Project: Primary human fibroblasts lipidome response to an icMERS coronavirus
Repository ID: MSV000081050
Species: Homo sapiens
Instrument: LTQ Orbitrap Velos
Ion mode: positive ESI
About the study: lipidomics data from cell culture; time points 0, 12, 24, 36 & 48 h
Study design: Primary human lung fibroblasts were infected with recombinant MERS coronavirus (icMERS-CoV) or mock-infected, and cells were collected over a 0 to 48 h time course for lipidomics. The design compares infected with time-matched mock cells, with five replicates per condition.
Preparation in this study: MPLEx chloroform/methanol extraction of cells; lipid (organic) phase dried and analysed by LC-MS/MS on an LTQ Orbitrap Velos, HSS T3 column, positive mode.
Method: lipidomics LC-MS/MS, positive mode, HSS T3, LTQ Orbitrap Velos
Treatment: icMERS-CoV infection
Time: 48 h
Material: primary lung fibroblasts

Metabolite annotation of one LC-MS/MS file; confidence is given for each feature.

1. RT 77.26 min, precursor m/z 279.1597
Main peaks (15-100%): m/z 149.024 [C8H5O3+ (C8H18O lost)]
Other peaks (0-15%): m/z 93.058; 95.910; 123.118 [C9H15+ (C7H8O4 lost)]; 132.003; 162.050; 168.864
What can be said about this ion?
Likely formula C16H22O4 ([M+H]+, ion C16H23O4+).
Chance of each structure for C16H22O4 [M+H]+: Dibutyl phthalate, CCCCOC(=O)c1ccccc1C(=O)OCCCC: 30%; Diisobutyl phthalate, CC(C)COC(=O)c1ccccc1C(=O)OCC(C)C: 6%; Octyl hydrogen phthalate, CCCCCCCCOC(=O)c1ccccc1C(=O)O: 6%; none of these: 58%

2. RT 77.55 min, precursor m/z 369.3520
Main peaks (15-100%): m/z 369.353 [C27H45+ (precursor)]
Other peaks (0-15%): m/z 95.085 [C7H11+]; 97.101 [C7H13+]; 107.086 [C8H11+]; 109.101 [C8H13+]; 111.117 [C8H15+]; 119.086 [C9H11+]; 121.101 [C9H13+]; 123.117 [C9H15+]; 133.102 [C10H13+]; 135.117 [C10H15+]; 137.132 [C10H17+]; 147.117 [C11H15+]; 149.133 [C11H17+]; 161.133 [C12H17+]; 163.148 [C12H19+]; 165.164 [C12H21+]; 175.149 [C13H19+ (C14H26 lost)]; 177.164 [C13H21+ (C14H24 lost)]; 189.165 [C14H21+ (C13H24 lost)]; 193.195 [C14H25+ (C13H20 lost)]; 201.164 [C15H21+ (C12H24 lost)]; 203.180 [C15H23+ (C12H22 lost)]; 205.196 [C15H25+ (C12H20 lost)]; 215.180 [C16H23+ (C11H22 lost)]; 217.196 [C16H25+ (C11H20 lost)]; 219.211 [C16H27+ (C11H18 lost)]; 229.195 [C17H25+ (C10H20 lost)]; 233.227 [C17H29+ (C10H16 lost)]; 243.212 [C18H27+ (C9H18 lost)]; 247.243 [C18H31+ (C9H14 lost)]; 257.227 [C19H29+ (C8H16 lost)]; 259.243 [C19H31+ (C8H14 lost)]; 273.258 [C20H33+ (C7H12 lost)]; 287.273 [C21H35+ (C6H10 lost)]; 327.079
Annotation?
Composition C27H45+; not identified further. Likely class: Steroids and steroid derivatives.

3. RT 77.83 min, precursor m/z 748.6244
Main peaks (15-100%): m/z 184.074 [C5H15NO4P+]
Annotation?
Lipid PC O-34:0 (C42H86NO7P, [M+H]+); chains and positions are not fixed.

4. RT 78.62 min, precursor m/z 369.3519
Main peaks (15-100%): m/z 95.085 [C7H11+]; 109.101 [C8H13+]; 135.117 [C10H15+]; 147.117 [C11H15+]; 161.133 [C12H17+]; 215.180 [C16H23+ (C11H22 lost)]; 369.353 [C27H45+ (precursor)]
Other peaks (0-15%): m/z 93.070 [C7H9+]; 97.101 [C7H13+]; 105.070 [C8H9+]; 107.086 [C8H11+]; 111.117 [C8H15+]; 119.086 [C9H11+]; 121.101 [C9H13+]; 123.117 [C9H15+]; 133.101 [C10H13+]; 137.133 [C10H17+]; 149.133 [C11H17+]; 163.149 [C12H19+]; 165.165 [C12H21+]; 175.149 [C13H19+ (C14H26 lost)]; 189.164 [C14H21+ (C13H24 lost)]; 201.164 [C15H21+ (C12H24 lost)]; 203.180 [C15H23+ (C12H22 lost)]; 217.196 [C16H25+ (C11H20 lost)]; 229.196 [C17H25+ (C10H20 lost)]; 233.227 [C17H29+ (C10H16 lost)]; 243.212 [C18H27+ (C9H18 lost)]; 245.227 [C18H29+ (C9H16 lost)]; 247.243 [C18H31+ (C9H14 lost)]; 257.227 [C19H29+ (C8H16 lost)]; 259.243 [C19H31+ (C8H14 lost)]; 273.258 [C20H33+ (C7H12 lost)]; 287.275 [C21H35+ (C6H10 lost)]; 313.290 [C23H37+ (C4H8 lost)]; 327.078
Annotation?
Composition C27H45+; not identified further.

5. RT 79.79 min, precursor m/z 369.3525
Main peaks (15-100%): m/z 369.353 [C27H45+ (precursor)]
Other peaks (0-15%): m/z 95.085 [C7H11+]; 97.101 [C7H13+]; 104.993; 106.087; 109.101 [C8H13+]; 111.117 [C8H15+]; 121.102 [C9H13+]; 123.116 [C9H15+]; 133.101 [C10H13+]; 133.891; 135.117 [C10H15+]; 147.117 [C11H15+]; 149.133 [C11H17+]; 156.846; 161.133 [C12H17+]; 163.148 [C12H19+]; 175.149 [C13H19+ (C14H26 lost)]; 183.023; 189.165 [C14H21+ (C13H24 lost)]; 200.858; 203.179 [C15H23+ (C12H22 lost)]; 215.181 [C16H23+ (C11H22 lost)]; 227.956; 229.105; 229.195 [C17H25+ (C10H20 lost)]; 233.228 [C17H29+ (C10H16 lost)]; 243.211 [C18H27+ (C9H18 lost)]; 247.244 [C18H31+ (C9H14 lost)]; 259.242 [C19H31+ (C8H14 lost)]; 262.973; 273.259 [C20H33+ (C7H12 lost)]; 283.908; 287.273 [C21H35+ (C6H10 lost)]; 311.029; 327.076
What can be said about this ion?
Composition C27H45+; not identified further.

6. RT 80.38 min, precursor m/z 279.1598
Main peaks (15-100%): m/z 149.024 [C8H5O3+ (C8H18O lost)]; 261.059
Other peaks (0-15%): m/z 105.897; 115.911; 123.081 [C8H11O+ (C8H12O3 lost)]; 144.894; 150.810; 182.859; 231.058
Which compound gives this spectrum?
Likely formula C16H22O4 ([M+H]+, ion C16H23O4+).
Chance of each structure for C16H22O4 [M+H]+: Dibutyl phthalate, CCCCOC(=O)c1ccccc1C(=O)OCCCC: 30%; Octyl hydrogen phthalate, CCCCCCCCOC(=O)c1ccccc1C(=O)O: 5%; Diisobutyl phthalate, CC(C)COC(=O)c1ccccc1C(=O)OCC(C)C: 4%; 2-Methyl butyl propyl phthalate, CCCOC(=O)c1ccccc1C(=O)OCC(C)CC: 3%; none of these: 58%

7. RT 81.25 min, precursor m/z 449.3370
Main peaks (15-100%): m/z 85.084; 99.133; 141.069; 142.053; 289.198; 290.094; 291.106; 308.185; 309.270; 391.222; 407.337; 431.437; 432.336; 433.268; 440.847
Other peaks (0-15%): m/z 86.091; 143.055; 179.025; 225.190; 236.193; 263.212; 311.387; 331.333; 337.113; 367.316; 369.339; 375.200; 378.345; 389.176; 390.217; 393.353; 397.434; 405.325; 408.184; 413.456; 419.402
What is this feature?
No confident match or formula.

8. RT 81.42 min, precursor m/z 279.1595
Main peaks (15-100%): m/z 149.024 [C8H5O3+ (C8H18O lost)]; 261.059
Other peaks (0-15%): m/z 95.085 [C7H11+ (C9H12O4 lost)]; 165.816; 184.079; 199.784; 207.966
Which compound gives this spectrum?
Likely formula C16H22O4 ([M+H]+, ion C16H23O4+). Likely class: Benzene and substituted derivatives.
Chance of each structure for C16H22O4 [M+H]+: Dibutyl phthalate, CCCCOC(=O)c1ccccc1C(=O)OCCCC: 30%; Diisobutyl phthalate, CC(C)COC(=O)c1ccccc1C(=O)OCC(C)C: 6%; Octyl hydrogen phthalate, CCCCCCCCOC(=O)c1ccccc1C(=O)O: 6%; none of these: 58%

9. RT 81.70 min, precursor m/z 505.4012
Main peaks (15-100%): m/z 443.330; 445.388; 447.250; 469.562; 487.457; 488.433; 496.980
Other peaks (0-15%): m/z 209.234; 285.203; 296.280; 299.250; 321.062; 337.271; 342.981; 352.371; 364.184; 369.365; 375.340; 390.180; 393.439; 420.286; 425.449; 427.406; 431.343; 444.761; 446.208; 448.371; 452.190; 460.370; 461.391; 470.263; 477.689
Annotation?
Not annotated.

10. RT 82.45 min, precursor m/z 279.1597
Main peaks (15-100%): m/z 149.023 [C8H5O3+ (C8H18O lost)]
Other peaks (0-15%): m/z 95.085 [C7H11+ (C9H12O4 lost)]; 107.122; 123.082; 207.968; 208.833; 261.059
What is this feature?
Likely formula C16H22O4 ([M+H]+, ion C16H23O4+).
Chance of each structure for C16H22O4 [M+H]+: Dibutyl phthalate, CCCCOC(=O)c1ccccc1C(=O)OCCCC: 35%; Octyl hydrogen phthalate, CCCCCCCCOC(=O)c1ccccc1C(=O)O: 4%; Diisobutyl phthalate, CC(C)COC(=O)c1ccccc1C(=O)OCC(C)C: 4%; none of these: 57%

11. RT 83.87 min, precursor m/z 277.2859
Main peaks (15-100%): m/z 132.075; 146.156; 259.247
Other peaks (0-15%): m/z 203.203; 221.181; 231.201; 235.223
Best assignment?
No confident match or formula.

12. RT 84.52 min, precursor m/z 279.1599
Main peaks (15-100%): m/z 149.024 [C8H5O3+ (C8H18O lost)]
Other peaks (0-15%): m/z 104.951; 155.817; 171.028; 205.958; 231.085; 237.294; 257.832; 261.058
Which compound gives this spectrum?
Likely formula C16H22O4 ([M+H]+, ion C16H23O4+).
Chance of each structure for C16H22O4 [M+H]+: Octyl hydrogen phthalate, CCCCCCCCOC(=O)c1ccccc1C(=O)O: 21%; Diisobutyl phthalate, CC(C)COC(=O)c1ccccc1C(=O)OCC(C)C: 5%; MEHP, CCCCC(CC)COC(=O)c1ccccc1C(=O)O: 5%; Dibutyl phthalate, CCCCOC(=O)c1ccccc1C(=O)OCCCC: 4%; none of these: 65%
